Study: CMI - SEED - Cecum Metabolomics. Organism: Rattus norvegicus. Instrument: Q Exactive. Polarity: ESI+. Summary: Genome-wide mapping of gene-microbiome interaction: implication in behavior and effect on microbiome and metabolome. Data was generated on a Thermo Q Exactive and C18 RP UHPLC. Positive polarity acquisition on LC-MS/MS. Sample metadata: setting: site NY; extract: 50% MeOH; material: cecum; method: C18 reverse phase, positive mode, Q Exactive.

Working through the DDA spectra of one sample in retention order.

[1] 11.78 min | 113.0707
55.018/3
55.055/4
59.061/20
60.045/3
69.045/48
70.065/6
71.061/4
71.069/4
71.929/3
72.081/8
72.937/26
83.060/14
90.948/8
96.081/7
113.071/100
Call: Likely formula C5H8N2O ([M+H]+, ion C5H9N2O+).
Structure candidates for C5H8N2O [M+H]+, most likely first: 0.18 OCCn1ccnc1; 0.82 something else
Peaks: 55.018 = C3H3O+ (C2H6N2 lost); 55.055 = C4H7+ (CH2N2O lost); 59.061 = C2H7N2+ (C3H2O lost); 60.045 = C2H6NO+ (C3H3N lost); 69.045 = C3H5N2+ (C2H4O lost); 70.065 = C4H8N+ (HNCO lost); 71.061 = C3H7N2+ (C2H2O lost); 83.060 = C4H7N2+ (CH2O lost); 113.071 = precursor

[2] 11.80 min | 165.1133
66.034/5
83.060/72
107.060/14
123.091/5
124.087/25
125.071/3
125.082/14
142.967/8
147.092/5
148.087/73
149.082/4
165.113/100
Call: Ion formula C8H13N4+; adduct and structure open.
Peaks: 66.034 = C4H4N+ (C4H9N3 lost); 83.060 = C4H7N2+ (C4H6N2 lost); 107.060 = C6H7N2+ (C2H6N2 lost); 123.091 = C7H11N2+ (CH2N2 lost); 124.087 = C6H10N3+ (C2H3N lost); 125.082 = C5H9N4+ (C3H4 lost); 148.087 = C8H10N3+ (NH3 lost); 149.082 = C7H9N4+ (CH4 lost); 165.113 = precursor

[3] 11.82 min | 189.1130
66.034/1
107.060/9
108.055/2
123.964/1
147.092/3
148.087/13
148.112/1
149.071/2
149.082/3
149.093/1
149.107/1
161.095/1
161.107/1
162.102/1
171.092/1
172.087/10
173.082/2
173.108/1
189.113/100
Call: Ion formula C10H13N4+; adduct and structure open.
Peaks: 66.034 = C4H4N+ (C6H9N3 lost); 107.060 = C6H7N2+ (C4H6N2 lost); 108.055 = C5H6N3+ (C5H7N lost); 147.092 = C9H11N2+ (CH2N2 lost); 148.087 = C8H10N3+ (C2H3N lost); 149.082 = C7H9N4+ (C3H4 lost); 149.107 = C9H13N2+ (CN2 lost); 162.102 = C9H12N3+ (HCN lost); 172.087 = C10H10N3+ (NH3 lost); 173.082 = C9H9N4+ (CH4 lost); 189.113 = precursor

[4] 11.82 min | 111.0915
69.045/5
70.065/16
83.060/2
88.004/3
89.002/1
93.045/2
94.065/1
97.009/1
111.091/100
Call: Ion formula C6H11N2+; adduct and structure open.
Peaks: 69.045 = C3H5N2+ (C3H6 lost); 70.065 = C4H8N+ (C2H3N lost); 83.060 = C4H7N2+ (C2H4 lost); 94.065 = C6H8N+ (NH3 lost); 111.091 = precursor

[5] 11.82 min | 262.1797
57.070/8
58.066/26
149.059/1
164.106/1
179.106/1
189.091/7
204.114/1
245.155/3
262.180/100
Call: Ion formula C16H24NO2+; adduct and structure open.
Peaks: 57.070 = C4H9+; 58.066 = C3H8N+; 149.059 = C9H9O2+ (C7H15N lost); 164.106 = C10H14NO+ (C6H10O lost); 179.106 = C11H15O2+ (C5H9N lost); 189.091 = C12H13O2+ (C4H11N lost); 245.155 = C16H21O2+ (NH3 lost); 262.180 = precursor

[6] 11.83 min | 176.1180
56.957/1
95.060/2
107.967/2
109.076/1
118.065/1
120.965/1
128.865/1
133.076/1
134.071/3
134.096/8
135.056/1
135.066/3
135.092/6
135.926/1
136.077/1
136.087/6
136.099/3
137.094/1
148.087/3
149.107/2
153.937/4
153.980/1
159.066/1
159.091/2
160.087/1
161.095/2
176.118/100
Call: Best ion formula, uncertain: C10H14N3+.
Peaks: 95.060 = C5H7N2+ (C5H7N lost); 109.076 = C6H9N2+ (C4H5N lost); 118.065 = C8H8N+ (C2H6N2 lost); 133.076 = C8H9N2+ (C2H5N lost); 134.071 = C7H8N3+ (C3H6 lost); 134.096 = C9H12N+ (CH2N2 lost); 135.092 = C8H11N2+ (C2H3N lost); 136.087 = C7H10N3+ (C3H4 lost); 136.099 = C8H12N2+•; 137.094 = C7H11N3+•; 148.087 = C8H10N3+ (C2H4 lost); 149.107 = C9H13N2+ (HCN lost); 159.091 = C10H11N2+ (NH3 lost); 160.087 = C9H10N3+ (CH4 lost); 161.095 = C9H11N3+•; 176.118 = precursor
